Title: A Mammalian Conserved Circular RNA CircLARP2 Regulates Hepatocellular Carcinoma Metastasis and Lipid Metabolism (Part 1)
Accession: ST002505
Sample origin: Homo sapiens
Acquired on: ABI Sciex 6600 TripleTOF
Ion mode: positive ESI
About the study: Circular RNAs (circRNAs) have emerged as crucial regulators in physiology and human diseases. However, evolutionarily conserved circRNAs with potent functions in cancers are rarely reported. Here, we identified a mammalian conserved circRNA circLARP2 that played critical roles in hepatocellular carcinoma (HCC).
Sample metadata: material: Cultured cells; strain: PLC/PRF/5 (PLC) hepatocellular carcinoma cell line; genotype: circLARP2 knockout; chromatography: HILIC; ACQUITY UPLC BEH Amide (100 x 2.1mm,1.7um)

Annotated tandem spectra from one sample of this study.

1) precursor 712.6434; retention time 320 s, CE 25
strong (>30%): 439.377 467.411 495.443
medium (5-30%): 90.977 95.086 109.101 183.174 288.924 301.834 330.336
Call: [M+NH4]+ of TG 40:0, C43H82O6 (rule-based lipid annotation). Only the total of carbons and double bonds is known.
Peaks: m/z 467.411 C29H55O4+; m/z 330.336 C20H44NO2+; m/z 183.174 C12H23O+; m/z 109.101 C8H13+; m/z 95.086 C7H11+

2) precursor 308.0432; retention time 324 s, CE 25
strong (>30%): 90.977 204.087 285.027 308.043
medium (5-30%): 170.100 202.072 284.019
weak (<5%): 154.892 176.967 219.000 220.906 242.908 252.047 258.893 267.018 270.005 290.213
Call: Unassigned.

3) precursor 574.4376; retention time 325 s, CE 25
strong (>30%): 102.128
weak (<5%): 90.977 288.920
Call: No confident match or formula.

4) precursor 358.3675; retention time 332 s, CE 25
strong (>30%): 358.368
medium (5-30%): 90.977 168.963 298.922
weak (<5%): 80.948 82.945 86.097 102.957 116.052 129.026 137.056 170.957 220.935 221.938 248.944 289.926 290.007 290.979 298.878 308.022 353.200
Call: Unknown.

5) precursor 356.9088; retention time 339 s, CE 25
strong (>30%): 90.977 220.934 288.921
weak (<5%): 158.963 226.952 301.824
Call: No confident match or formula.

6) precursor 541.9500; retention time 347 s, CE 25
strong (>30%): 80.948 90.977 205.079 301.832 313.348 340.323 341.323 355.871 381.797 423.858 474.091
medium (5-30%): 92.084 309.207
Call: Unassigned.

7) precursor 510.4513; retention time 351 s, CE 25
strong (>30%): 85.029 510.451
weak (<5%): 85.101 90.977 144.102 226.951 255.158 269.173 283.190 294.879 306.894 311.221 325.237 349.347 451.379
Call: [M+H]+ of CAR 24:1, C31H59NO4 (rule-based lipid annotation). The chain is known only by its carbons and double bonds.
Peaks: m/z 510.451 precursor; m/z 451.379 C28H51O4+ (loss of C3H9N); m/z 144.102 C7H14NO2+; m/z 85.029 C4H5O2+

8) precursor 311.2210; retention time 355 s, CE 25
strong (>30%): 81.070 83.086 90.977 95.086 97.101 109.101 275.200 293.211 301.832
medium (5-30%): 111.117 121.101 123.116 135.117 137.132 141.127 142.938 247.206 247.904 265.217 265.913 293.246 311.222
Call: Ion formula C18H31O4+; adduct and structure open.
Peaks: m/z 311.222 precursor; m/z 293.211 C18H29O3+ (loss of H2O); m/z 275.200 C18H27O2+ (loss of 2 H2O); m/z 265.217 C17H29O2+ (loss of CH2O2); m/z 247.206 C17H27O+ (loss of CH2O2 + H2O); m/z 141.127 C9H17O+; m/z 137.132 C10H17+; m/z 135.117 C10H15+; m/z 123.116 C9H15+; m/z 121.101 C9H13+; m/z 111.117 C8H15+; m/z 109.101 C8H13+; m/z 97.101 C7H13+; m/z 95.086 C7H11+; m/z 83.086 C6H11+; m/z 81.070 C6H9+

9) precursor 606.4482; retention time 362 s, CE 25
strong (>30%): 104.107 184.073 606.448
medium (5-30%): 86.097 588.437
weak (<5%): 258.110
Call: lysophosphatidylcholine; LPC 24:1; C32H64NO7P; [M+H]+.
Peaks: m/z 606.448 precursor; m/z 588.437 C32H63NO6P+ (loss of H2O); m/z 184.073 C5H15NO4P+; m/z 104.107 C5H14NO+; m/z 86.097 C5H12N+

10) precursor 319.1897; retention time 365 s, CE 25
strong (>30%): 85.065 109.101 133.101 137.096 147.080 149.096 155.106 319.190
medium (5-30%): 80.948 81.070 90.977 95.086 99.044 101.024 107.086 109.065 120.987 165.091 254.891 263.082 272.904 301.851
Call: Ion formula C19H27O4+; adduct and structure open.
Peaks: m/z 319.190 precursor; m/z 165.091 C10H13O2+; m/z 155.106 C9H15O2+; m/z 149.096 C10H13O+; m/z 147.080 C10H11O+; m/z 137.096 C9H13O+; m/z 133.101 C10H13+; m/z 109.101 C8H13+; m/z 109.065 C7H9O+; m/z 107.086 C8H11+; m/z 101.024 C4H5O3+; m/z 99.044 C5H7O2+; m/z 95.086 C7H11+; m/z 85.065 C5H9O+; m/z 81.070 C6H9+

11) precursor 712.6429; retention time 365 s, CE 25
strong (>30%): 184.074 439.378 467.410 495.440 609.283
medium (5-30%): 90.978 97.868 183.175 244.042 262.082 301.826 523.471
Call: Lipid: TG 40:0 (C43H82O6, [M+NH4]+). Only the total of carbons and double bonds is known.
Peaks: m/z 523.471 C33H63O4+; m/z 495.440 C31H59O4+; m/z 467.410 C29H55O4+; m/z 439.378 C27H51O4+; m/z 183.175 C12H23O+

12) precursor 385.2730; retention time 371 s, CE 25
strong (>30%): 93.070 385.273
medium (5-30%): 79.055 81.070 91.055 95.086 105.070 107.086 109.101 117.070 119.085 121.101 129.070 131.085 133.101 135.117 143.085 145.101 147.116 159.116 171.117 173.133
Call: Ion formula C25H37O3+; adduct and structure open.
Peaks: m/z 385.273 precursor; m/z 173.133 C13H17+; m/z 171.117 C13H15+; m/z 159.116 C12H15+; m/z 145.101 C11H13+; m/z 143.085 C11H11+; m/z 135.117 C10H15+; m/z 133.101 C10H13+; m/z 131.085 C10H11+; m/z 129.070 C10H9+; m/z 121.101 C9H13+; m/z 119.085 C9H11+; m/z 117.070 C9H9+; m/z 109.101 C8H13+; m/z 107.086 C8H11+; m/z 105.070 C8H9+; m/z 95.086 C7H11+; m/z 93.070 C7H9+; m/z 91.055 C7H7+; m/z 81.070 C6H9+; m/z 79.055 C6H7+

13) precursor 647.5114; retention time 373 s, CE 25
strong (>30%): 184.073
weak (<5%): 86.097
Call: Likely formula C35H71N2O6P ([M+H]+, ion C35H72N2O6P+).
Peaks: m/z 184.073 C5H15NO4P+

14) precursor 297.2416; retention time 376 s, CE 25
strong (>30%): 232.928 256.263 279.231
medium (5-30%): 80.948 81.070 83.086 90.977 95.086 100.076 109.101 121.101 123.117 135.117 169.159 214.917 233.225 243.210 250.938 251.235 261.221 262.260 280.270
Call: Ion formula C18H33O3+; adduct and structure open.
Peaks: m/z 279.231 C18H31O2+ (loss of H2O); m/z 261.221 C18H29O+ (loss of 2 H2O); m/z 243.210 C18H27+ (loss of 3 H2O); m/z 169.159 C11H21O+; m/z 135.117 C10H15+; m/z 123.117 C9H15+; m/z 121.101 C9H13+; m/z 109.101 C8H13+; m/z 95.086 C7H11+; m/z 83.086 C6H11+; m/z 81.070 C6H9+

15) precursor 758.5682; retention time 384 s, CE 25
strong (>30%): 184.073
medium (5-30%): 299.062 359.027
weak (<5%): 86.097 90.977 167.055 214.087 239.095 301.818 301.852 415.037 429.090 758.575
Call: phosphatidylcholine; PC 34:2; C42H80NO8P; [M+H]+. Sum composition; the individual chains are not resolved.
Peaks: m/z 758.575 precursor; m/z 214.087 C13H12NO2+; m/z 184.073 C5H15NO4P+

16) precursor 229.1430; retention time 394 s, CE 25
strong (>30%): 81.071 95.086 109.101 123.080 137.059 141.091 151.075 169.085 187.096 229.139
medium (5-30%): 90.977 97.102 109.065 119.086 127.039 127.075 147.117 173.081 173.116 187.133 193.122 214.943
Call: Likely formula C12H20O4 ([M+H]+, ion C12H21O4+).
Peaks: m/z 193.122 C12H17O2+ (loss of 2 H2O); m/z 187.133 C10H19O3+ (loss of C2H2O); m/z 187.096 C9H15O4+ (loss of C3H6); m/z 173.081 C8H13O4+ (loss of C4H8); m/z 169.085 C9H13O3+ (loss of C3H8O); m/z 151.075 C9H11O2+ (loss of C3H10O2); m/z 147.117 C11H15+ (loss of CH6O4); m/z 141.091 C8H13O2+ (loss of C4H8O2); m/z 127.075 C7H11O2+; m/z 127.039 C6H7O3+; m/z 123.080 C8H11O+; m/z 119.086 C9H11+; m/z 109.101 C8H13+; m/z 109.065 C7H9O+; m/z 97.102 C7H13+; m/z 95.086 C7H11+; m/z 81.071 C6H9+

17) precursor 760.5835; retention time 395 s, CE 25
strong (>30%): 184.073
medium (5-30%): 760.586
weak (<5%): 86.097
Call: Likely formula C42H82NO8P ([M+H]+, ion C42H83NO8P+).
Peaks: m/z 760.586 precursor; m/z 184.073 C5H15NO4P+

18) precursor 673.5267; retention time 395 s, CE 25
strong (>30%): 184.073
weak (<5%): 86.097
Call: Likely formula C37H73N2O6P ([M+H]+, ion C37H74N2O6P+).
Peaks: m/z 184.073 C5H15NO4P+

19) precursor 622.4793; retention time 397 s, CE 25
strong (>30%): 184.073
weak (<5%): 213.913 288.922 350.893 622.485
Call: [M+H]+ of PC O-25:0, C33H68NO7P.
Peaks: m/z 622.485 precursor; m/z 184.073 C5H15NO4P+

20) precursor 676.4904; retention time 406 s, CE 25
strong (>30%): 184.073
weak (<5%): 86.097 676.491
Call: [M+H]+ of PC 28:1, C36H70NO8P.
Peaks: m/z 676.491 precursor; m/z 184.073 C5H15NO4P+

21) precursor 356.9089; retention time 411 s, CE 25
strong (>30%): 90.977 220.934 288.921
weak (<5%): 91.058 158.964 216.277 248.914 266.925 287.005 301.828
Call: No confident match or formula.

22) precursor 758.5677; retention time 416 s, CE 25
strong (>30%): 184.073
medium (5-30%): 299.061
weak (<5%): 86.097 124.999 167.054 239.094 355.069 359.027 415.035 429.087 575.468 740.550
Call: Fragments are those of a phosphatidylcholine. Mass fits PC 34:2, C42H80NO8P, as [M+H]+. Only the total of carbons and double bonds is known.
Peaks: m/z 184.073 C5H15NO4P+; m/z 86.097 C5H12N+

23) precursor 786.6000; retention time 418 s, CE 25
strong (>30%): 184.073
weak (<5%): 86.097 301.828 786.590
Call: phosphatidylcholine; PC 36:2; C44H84NO8P; [M+H]+.
Peaks: m/z 184.073 C5H15NO4P+

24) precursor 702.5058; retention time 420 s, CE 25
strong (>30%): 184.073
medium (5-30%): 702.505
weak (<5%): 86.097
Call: Likely formula C38H72NO8P ([M+H]+, ion C38H73NO8P+).
Peaks: m/z 702.505 precursor; m/z 184.073 C5H15NO4P+

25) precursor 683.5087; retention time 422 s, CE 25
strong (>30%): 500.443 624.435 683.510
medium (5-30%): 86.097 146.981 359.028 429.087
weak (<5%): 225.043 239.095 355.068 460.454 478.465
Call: Likely formula C36H73N2O6P ([M+Na]+, ion C36H73N2NaO6P+). Likely class: Sphingolipids.
Peaks: m/z 683.510 precursor; m/z 624.435 C33H64NNaO6P+ (loss of C3H9N); m/z 500.443 C31H59NNaO2+; m/z 146.981 C2H5NaO4P+; m/z 86.097 C5H12N+
